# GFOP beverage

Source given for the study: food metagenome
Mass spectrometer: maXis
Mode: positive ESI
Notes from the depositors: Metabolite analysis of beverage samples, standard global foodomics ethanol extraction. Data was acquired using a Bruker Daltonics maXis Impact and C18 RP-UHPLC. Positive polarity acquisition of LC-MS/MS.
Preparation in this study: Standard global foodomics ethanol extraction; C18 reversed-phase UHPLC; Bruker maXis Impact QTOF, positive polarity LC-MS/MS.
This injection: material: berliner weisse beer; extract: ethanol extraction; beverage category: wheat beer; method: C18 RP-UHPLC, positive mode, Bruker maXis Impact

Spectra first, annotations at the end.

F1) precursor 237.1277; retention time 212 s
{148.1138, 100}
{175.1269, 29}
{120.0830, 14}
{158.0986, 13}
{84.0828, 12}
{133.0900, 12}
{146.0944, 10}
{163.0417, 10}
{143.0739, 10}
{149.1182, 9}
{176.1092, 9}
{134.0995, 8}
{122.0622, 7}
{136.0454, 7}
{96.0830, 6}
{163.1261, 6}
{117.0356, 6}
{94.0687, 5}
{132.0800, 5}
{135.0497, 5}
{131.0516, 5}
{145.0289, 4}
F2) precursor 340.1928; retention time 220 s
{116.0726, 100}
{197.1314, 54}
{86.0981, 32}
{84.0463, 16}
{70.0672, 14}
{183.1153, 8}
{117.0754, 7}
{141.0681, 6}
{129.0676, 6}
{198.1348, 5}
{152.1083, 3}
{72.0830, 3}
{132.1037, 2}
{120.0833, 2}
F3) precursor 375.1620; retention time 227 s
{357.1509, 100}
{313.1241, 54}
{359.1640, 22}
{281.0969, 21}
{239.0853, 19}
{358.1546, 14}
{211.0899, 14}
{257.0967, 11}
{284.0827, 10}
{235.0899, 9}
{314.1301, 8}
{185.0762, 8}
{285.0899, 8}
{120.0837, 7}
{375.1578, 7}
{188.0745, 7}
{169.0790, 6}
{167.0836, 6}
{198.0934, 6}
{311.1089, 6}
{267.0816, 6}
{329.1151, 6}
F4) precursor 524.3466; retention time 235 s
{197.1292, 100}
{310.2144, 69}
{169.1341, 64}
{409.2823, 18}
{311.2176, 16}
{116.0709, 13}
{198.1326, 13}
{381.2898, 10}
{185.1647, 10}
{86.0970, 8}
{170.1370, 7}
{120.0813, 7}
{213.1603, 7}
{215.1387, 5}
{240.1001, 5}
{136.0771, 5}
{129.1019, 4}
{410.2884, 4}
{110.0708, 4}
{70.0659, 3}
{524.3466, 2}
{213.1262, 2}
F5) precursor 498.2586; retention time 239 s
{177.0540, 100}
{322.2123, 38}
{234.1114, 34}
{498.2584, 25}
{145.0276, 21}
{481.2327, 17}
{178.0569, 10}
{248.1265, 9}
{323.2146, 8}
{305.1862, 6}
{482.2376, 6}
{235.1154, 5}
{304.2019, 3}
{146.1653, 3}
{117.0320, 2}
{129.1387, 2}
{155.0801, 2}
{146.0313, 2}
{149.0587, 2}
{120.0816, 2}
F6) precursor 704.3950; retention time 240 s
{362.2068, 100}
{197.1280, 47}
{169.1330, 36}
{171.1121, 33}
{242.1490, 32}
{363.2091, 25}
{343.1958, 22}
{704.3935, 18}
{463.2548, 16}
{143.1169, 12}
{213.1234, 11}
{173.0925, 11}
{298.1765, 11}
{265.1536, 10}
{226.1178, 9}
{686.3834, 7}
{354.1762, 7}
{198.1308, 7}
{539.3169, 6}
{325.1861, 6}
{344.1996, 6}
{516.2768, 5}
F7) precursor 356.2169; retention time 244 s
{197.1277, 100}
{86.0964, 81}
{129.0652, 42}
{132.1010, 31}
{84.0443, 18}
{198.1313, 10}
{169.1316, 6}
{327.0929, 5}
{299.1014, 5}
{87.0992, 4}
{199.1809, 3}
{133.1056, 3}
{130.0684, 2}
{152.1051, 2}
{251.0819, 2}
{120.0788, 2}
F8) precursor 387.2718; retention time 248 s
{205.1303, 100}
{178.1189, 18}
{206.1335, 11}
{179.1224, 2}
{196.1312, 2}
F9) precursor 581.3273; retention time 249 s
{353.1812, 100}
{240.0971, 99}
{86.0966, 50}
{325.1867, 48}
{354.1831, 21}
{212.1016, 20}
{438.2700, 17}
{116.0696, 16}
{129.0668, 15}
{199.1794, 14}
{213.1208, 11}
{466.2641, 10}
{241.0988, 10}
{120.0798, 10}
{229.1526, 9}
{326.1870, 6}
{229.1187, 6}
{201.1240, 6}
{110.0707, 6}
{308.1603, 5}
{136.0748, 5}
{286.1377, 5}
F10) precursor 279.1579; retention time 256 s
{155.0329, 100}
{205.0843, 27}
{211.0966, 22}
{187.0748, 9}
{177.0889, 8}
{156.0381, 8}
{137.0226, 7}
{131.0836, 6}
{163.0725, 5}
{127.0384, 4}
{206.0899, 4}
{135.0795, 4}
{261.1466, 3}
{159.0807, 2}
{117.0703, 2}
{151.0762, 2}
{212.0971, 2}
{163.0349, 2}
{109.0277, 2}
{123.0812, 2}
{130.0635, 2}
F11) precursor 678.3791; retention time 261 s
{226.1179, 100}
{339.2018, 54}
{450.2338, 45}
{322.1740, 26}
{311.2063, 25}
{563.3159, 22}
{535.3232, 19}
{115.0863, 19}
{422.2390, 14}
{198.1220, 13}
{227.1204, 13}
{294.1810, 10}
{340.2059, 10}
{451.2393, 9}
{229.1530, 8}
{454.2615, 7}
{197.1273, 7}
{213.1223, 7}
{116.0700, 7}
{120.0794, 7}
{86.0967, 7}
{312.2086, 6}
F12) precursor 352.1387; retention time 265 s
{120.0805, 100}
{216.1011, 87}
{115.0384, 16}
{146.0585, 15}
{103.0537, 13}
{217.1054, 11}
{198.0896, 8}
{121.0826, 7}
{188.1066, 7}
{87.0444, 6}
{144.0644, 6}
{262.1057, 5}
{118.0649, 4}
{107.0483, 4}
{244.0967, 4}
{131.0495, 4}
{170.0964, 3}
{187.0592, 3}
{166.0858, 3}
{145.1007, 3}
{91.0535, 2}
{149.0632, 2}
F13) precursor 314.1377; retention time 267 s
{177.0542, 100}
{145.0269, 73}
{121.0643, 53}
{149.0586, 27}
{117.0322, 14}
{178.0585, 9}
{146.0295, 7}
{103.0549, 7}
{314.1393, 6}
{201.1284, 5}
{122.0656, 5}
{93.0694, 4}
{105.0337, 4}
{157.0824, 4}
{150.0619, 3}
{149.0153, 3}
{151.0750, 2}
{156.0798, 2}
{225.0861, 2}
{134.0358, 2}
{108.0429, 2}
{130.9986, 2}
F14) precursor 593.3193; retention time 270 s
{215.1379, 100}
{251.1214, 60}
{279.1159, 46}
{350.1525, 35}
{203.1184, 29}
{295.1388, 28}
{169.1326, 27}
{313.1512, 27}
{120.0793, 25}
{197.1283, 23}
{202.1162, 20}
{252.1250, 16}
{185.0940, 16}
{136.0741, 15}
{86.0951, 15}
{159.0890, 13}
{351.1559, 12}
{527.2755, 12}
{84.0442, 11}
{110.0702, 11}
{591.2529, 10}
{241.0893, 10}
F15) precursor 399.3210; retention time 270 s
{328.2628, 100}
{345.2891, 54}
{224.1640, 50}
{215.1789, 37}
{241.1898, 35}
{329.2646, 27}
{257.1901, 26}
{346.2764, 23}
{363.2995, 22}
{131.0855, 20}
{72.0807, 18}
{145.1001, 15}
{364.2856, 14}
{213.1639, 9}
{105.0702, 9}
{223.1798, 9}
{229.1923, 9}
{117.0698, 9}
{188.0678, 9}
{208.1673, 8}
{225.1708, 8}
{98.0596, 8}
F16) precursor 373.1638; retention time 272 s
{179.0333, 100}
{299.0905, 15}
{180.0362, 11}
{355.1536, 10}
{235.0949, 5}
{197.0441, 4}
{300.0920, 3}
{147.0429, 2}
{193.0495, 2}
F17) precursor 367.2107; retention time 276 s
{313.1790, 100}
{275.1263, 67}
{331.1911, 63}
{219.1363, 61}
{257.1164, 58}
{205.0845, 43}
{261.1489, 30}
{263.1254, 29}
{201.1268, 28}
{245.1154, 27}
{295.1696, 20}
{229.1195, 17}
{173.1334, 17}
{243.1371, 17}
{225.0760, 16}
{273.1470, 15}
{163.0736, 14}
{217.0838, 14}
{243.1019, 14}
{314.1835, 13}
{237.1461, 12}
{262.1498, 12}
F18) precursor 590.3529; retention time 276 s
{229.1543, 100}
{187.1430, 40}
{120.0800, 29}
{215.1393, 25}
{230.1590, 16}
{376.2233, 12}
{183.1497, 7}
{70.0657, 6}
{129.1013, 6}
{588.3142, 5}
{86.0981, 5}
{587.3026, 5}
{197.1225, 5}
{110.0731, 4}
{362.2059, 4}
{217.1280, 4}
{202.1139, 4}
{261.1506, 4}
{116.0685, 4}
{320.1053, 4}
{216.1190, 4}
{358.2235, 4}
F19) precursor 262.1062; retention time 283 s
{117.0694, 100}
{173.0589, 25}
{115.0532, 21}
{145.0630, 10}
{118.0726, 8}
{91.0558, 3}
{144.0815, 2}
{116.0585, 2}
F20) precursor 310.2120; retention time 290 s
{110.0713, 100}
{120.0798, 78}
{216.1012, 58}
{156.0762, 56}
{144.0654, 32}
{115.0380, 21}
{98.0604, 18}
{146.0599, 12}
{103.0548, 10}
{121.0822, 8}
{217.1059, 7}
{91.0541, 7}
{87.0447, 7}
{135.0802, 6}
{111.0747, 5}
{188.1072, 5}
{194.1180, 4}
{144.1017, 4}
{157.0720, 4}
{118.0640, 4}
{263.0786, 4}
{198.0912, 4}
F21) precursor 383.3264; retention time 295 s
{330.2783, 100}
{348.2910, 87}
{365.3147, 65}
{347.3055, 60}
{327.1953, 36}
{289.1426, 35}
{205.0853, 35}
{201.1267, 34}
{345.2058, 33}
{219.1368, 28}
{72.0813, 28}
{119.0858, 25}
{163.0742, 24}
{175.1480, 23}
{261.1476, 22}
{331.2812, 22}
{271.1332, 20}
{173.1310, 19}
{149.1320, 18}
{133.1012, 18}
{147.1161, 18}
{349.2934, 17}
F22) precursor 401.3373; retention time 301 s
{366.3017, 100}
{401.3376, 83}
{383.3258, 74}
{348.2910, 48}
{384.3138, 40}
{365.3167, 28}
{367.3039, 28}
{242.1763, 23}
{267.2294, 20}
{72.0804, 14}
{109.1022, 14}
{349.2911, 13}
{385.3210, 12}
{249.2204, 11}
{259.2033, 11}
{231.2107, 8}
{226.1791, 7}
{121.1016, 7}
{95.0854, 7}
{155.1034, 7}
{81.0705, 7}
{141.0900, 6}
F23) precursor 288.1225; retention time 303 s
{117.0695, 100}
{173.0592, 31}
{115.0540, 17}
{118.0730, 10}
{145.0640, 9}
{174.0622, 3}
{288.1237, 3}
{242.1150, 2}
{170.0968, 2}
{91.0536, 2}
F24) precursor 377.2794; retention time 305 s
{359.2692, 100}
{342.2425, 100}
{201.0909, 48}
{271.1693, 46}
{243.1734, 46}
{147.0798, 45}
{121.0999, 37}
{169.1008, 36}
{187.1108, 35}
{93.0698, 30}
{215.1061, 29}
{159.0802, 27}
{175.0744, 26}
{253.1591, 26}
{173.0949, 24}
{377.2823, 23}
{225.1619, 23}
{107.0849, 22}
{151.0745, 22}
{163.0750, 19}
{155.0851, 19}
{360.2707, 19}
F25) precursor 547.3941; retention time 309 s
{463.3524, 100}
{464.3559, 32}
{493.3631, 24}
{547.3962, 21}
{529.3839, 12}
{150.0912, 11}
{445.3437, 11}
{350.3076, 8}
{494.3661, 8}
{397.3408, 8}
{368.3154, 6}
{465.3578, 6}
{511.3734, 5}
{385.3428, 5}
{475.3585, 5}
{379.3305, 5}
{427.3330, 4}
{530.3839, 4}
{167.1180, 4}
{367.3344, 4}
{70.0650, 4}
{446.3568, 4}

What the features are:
F1 (237.1277): No confident match or formula.
F2 (340.1928): Not annotated.
F3 (375.1620): Unknown.
F4 (524.3466): Likely formula C26H45N5O6 ([M+H]+, ion C26H46N5O6+).
Structure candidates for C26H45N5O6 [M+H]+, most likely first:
- CC(C)CC(NC(=O)C(N)C(C)C)C(=O)N1CCCC1C(=O)NC(C(=O)N1CCCC1C(=O)O)C(C)C: 0.45
- CCC(C)C(NC(=O)C(N)C(C)C)C(=O)N1CCCC1C(=O)NC(C(=O)N1CCCC1C(=O)O)C(C)C (in silico): 0.05
- not listed: 0.50
Assigned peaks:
- 86.0970 C5H12N+
- 116.0709 C5H10NO2+
- 120.0813 C8H10N+
- 136.0771 C8H10NO+
- 169.1341 C9H17N2O+
- 185.1647 C10H21N2O+
- 197.1292 C10H17N2O2+
- 213.1603 C11H21N2O2+
- 215.1387 C10H19N2O3+
- 310.2144 C16H28N3O3+
- 409.2823 C21H37N4O4+
- 524.3466 C26H46N5O6+ precursor
F5 (498.2586): Composition C27H36N3O6+; not identified further. Class: Cinnamic acids and derivatives.
Assigned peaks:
- 145.0276 C9H5O2+
- 177.0540 C10H9O3+
- 234.1114 C13H16NO3+
- 305.1862 C17H25N2O3+
- 322.2123 C17H28N3O3+
- 481.2327 C27H33N2O6+ (loss of NH3)
- 498.2584 C27H36N3O6+ precursor
F6 (704.3950): Likely formula C34H53N7O9 ([M+H]+, ion C34H54N7O9+).
Assigned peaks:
- 143.1169 C7H15N2O+
- 169.1330 C9H17N2O+
- 171.1121 C8H15N2O2+
- 173.0925 C7H13N2O3+
- 197.1280 C10H17N2O2+
- 213.1234 C10H17N2O3+
- 226.1178 C10H16N3O3+
- 242.1490 C11H20N3O3+
- 265.1536 C14H21N2O3+
- 686.3834 C34H52N7O8+ (loss of H2O)
- 704.3935 C34H54N7O9+ precursor
F7 (356.2169): Composition C17H30N3O5+; not identified further.
Assigned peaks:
- 84.0443 C4H6NO+
- 86.0964 C5H12N+
- 129.0652 C5H9N2O2+
- 132.1010 C6H14NO2+
- 197.1277 C10H17N2O2+
F8 (387.2718): Composition C20H36N4NaO2+; not identified further.
Assigned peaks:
- 205.1303 C10H18N2NaO+
F9 (581.3273): Likely formula C27H44N6O8 ([M+H]+, ion C27H45N6O8+).
Assigned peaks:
- 86.0966 C5H12N+
- 110.0707 C5H8N3+
- 116.0696 C5H10NO2+
- 120.0798 C8H10N+
- 129.0668 C5H9N2O2+
- 136.0748 C8H10NO+
- 199.1794 C11H23N2O+
- 201.1240 C9H17N2O3+
- 213.1208 C5H17N4O5+
- 240.0971 C10H14N3O4+
- 308.1603 C15H22N3O4+
- 326.1870 C19H24N3O2+
- 438.2700 C21H36N5O5+
- 466.2641 C22H36N5O6+
F10 (279.1579): Likely formula C16H22O4 ([M+H]+, ion C16H23O4+).
Structure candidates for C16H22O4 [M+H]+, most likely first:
- CC(C)=CCC1=C(O)C(O)(CC=C(C)C)C(=O)CC1=O: 0.44
- not listed: 0.56
Assigned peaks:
- 127.0384 C6H7O3+
- 135.0795 C9H11O+
- 137.0226 C7H5O3+
- 155.0329 C7H7O4+
- 205.0843 C12H13O3+ (loss of C4H10O)
- 211.0966 C11H15O4+ (loss of C5H8)
F11 (678.3791): Likely formula C32H51N7O9 ([M+H]+, ion C32H52N7O9+).
Structure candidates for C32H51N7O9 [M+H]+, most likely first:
- CCC(C)C(NC(=O)C(CCC(N)=O)NC(=O)C1CCCN1C(=O)C(NC(=O)C1CCC(=O)N1)C(C)CC)C(=O)N1CCCC1C(=O)O (in silico): 0.09
- CCC(C)C(NC(=O)C(CCC(N)=O)NC(=O)C1CCCN1C(=O)C(CC(C)C)NC(=O)C1CCC(=O)N1)C(=O)N1CCCC1C(=O)O (in silico): 0.04
- not listed: 0.87
Assigned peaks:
- 86.0967 C5H12N+
- 115.0863 C5H11N2O+
- 116.0700 C5H10NO2+
- 120.0794 C8H10N+
- 197.1273 C10H17N2O2+
- 213.1223 C10H17N2O3+
- 226.1179 C10H16N3O3+
- 294.1810 C15H24N3O3+
F12 (352.1387): Likely formula C17H21NO7 ([M+H]+, ion C17H22NO7+).
Assigned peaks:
- 87.0444 C4H7O2+
- 103.0537 C8H7+
- 107.0483 C7H7O+
- 115.0384 C5H7O3+
- 118.0649 C8H8N+
- 120.0805 C8H10N+
- 144.0644 C6H10NO3+
- 146.0585 C9H8NO+
- 188.1066 C12H14NO+
- 198.0896 C13H12NO+
- 216.1011 C13H14NO2+
- 262.1057 C14H16NO4+ (loss of C3H6O3)
F13 (314.1377): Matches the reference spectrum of feruloyltyramine. Formula C18H19NO4, ion [M+H]+, structure COc1cc(C=CC(=O)NCCc2ccc(O)cc2)ccc1O.
Assigned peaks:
- 93.0694 C7H9+
- 103.0549 C8H7+
- 117.0322 C8H5O+
- 121.0643 C8H9O+ (*CCc1ccc(O)cc1)
- 145.0269 C9H5O2+
- 149.0586 C9H9O2+ (*C=Cc1ccc(O)c(OC)c1)
- 177.0542 C10H9O3+ feruloyl acylium
- 314.1393 C18H20NO4+ precursor
F14 (593.3193): Not annotated.
F15 (399.3210): Likely formula C22H42N2O4 ([M+H]+, ion C22H43N2O4+).
Assigned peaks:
- 72.0807 C4H10N+
- 98.0596 C5H8NO+
- 105.0702 C8H9+
- 117.0698 C9H9+
- 131.0855 C10H11+
- 145.1001 C11H13+
- 213.1639 C16H21+
- 215.1789 C16H23+
- 223.1798 C13H23N2O+
- 224.1640 C13H22NO2+
- 229.1923 C12H25N2O2+
- 241.1898 C13H25N2O2+
- 328.2628 C22H34NO+ (loss of H9NO3)
- 345.2891 C22H37N2O+ (loss of 3 H2O)
- 346.2764 C22H36NO2+ (loss of 2 H2O + NH3)
- 363.2995 C22H39N2O2+ (loss of 2 H2O)
- 364.2856 C22H38NO3+ (loss of H2O + NH3)
F16 (373.1638): Likely formula C21H24O6 ([M+H]+, ion C21H25O6+).
Assigned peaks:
- 179.0333 C9H7O4+
- 197.0441 C9H9O5+
- 235.0949 C13H15O4+
- 299.0905 C17H15O5+ (loss of C4H10O)
- 355.1536 C21H23O5+ (loss of H2O)
F17 (367.2107): Likely formula C20H30O6 ([M+H]+, ion C20H31O6+).
Assigned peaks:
- 173.1334 C13H17+
- 201.1268 C14H17O+
- 205.0845 C12H13O3+
- 219.1363 C14H19O2+
- 225.0760 C11H13O5+
- 261.1489 C16H21O3+
- 263.1254 C15H19O4+
- 273.1470 C17H21O3+ (loss of C3H10O3)
- 295.1696 C20H23O2+ (loss of H8O4)
- 313.1790 C20H25O3+ (loss of 3 H2O)
- 331.1911 C20H27O4+ (loss of 2 H2O)
F18 (590.3529): Likely formula C30H47N5O7 ([M+H]+, ion C30H48N5O7+). Class: Polypeptides.
Assigned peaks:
- 70.0657 C4H8N+
- 120.0800 C8H10N+
- 129.1013 C6H13N2O+
- 183.1497 C10H19N2O+
- 187.1430 C9H19N2O2+
- 197.1225 C5H17N4O4+
- 215.1393 C10H19N2O3+
- 217.1280 C8H17N4O3+
- 229.1543 C11H21N2O3+
- 376.2233 C20H30N3O4+
F19 (262.1062): Composition C14H16NO4+; not identified further.
Assigned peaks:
- 115.0532 C9H7+
- 117.0694 C9H9+
- 173.0589 C11H9O2+ (loss of C3H7NO2)
F20 (310.2120): [M+H]+, C16H27N3O3, C(CCCCCCCC)C(=O)NC(Cc1c[nH]cn1)C(=O)O, C10:0 N-Acyl Histidine [level 2].
Assigned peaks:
- 87.0447 C4H7O2+
- 91.0541 C7H7+
- 98.0604 C5H8NO+
- 103.0548 C8H7+
- 110.0713 C5H8N3+ histidine immonium
- 115.0380 C5H7O3+
- 118.0640 C8H8N+
- 120.0798 C8H10N+
- 135.0802 C9H11O+
- 144.0654 C6H10NO3+
- 144.1017 C7H14NO2+
- 146.0599 C9H8NO+
- 156.0762 C6H10N3O2+ (*NC(Cc1c[nH]cn1)C(=O)O)
- 194.1180 C11H16NO2+
F21 (383.3264): Likely formula C22H42N2O3 ([M+H]+, ion C22H43N2O3+).
Assigned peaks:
- 72.0813 C4H10N+
- 119.0858 C9H11+
- 133.1012 C10H13+
- 147.1161 C11H15+
- 149.1320 C11H17+
- 163.0742 C10H11O2+
- 173.1310 C13H17+
- 175.1480 C13H19+
- 201.1267 C14H17O+
- 330.2783 C22H36NO+ (loss of 2 H2O + NH3)
- 347.3055 C22H39N2O+ (loss of 2 H2O)
- 348.2910 C22H38NO2+ (loss of H2O + NH3)
- 365.3147 C22H41N2O2+ (loss of H2O)
F22 (401.3373): Likely formula C22H44N2O4 ([M+H]+, ion C22H45N2O4+).
Assigned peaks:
- 72.0804 C4H10N+
- 81.0705 C6H9+
- 95.0854 C7H11+
- 109.1022 C8H13+
- 121.1016 C9H13+
- 141.0900 C8H13O2+
- 226.1791 C13H24NO2+
- 242.1763 C13H24NO3+
- 259.2033 C13H27N2O3+
- 267.2294 C17H31O2+
- 348.2910 C22H38NO2+ (loss of 2 H2O + NH3)
- 365.3167 C22H41N2O2+ (loss of 2 H2O)
- 366.3017 C22H40NO3+ (loss of H2O + NH3)
- 383.3258 C22H43N2O3+ (loss of H2O)
- 384.3138 C22H42NO4+ (loss of NH3)
- 401.3376 C22H45N2O4+ precursor
F23 (288.1225): Composition C16H18NO4+; not identified further.
Assigned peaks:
- 115.0540 C9H7+
- 117.0695 C9H9+
- 145.0640 C10H9O+
- 173.0592 C11H9O2+
- 288.1237 C16H18NO4+ precursor
F24 (377.2794): Likely formula C22H36N2O3 ([M+H]+, ion C22H37N2O3+).
Assigned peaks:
- 93.0698 C7H9+
- 107.0849 C8H11+
- 121.0999 C9H13+
- 147.0798 C10H11O+
- 151.0745 C9H11O2+
- 155.0851 C12H11+
- 159.0802 C11H11O+
- 163.0750 C10H11O2+
- 169.1008 C13H13+
- 173.0949 C12H13O+
- 175.0744 C11H11O2+
- 187.1108 C13H15O+
- 201.0909 C13H13O2+
- 225.1619 C12H21N2O2+
- 243.1734 C17H23O+
- 342.2425 C22H32NO2+ (loss of H2O + NH3)
- 359.2692 C22H35N2O2+ (loss of H2O)
- 377.2823 C22H37N2O3+ precursor
F25 (547.3941): Likely formula C28H54N2O8 ([M+H]+, ion C28H55N2O8+).
Assigned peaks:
- 150.0912 C9H12NO+
- 350.3076 C22H40NO2+
- 368.3154 C22H42NO3+
- 379.3305 C23H43N2O2+
- 385.3428 C22H45N2O3+
- 397.3408 C23H45N2O3+
- 445.3437 C27H45N2O3+
- 463.3524 C27H47N2O4+ (loss of CH8O4)
- 475.3585 C26H51O7+ (loss of C2H4N2O)
- 493.3631 C28H49N2O5+ (loss of 3 H2O)
- 511.3734 C28H51N2O6+ (loss of 2 H2O)
- 529.3839 C28H53N2O7+ (loss of H2O)
- 547.3962 C28H55N2O8+ precursor
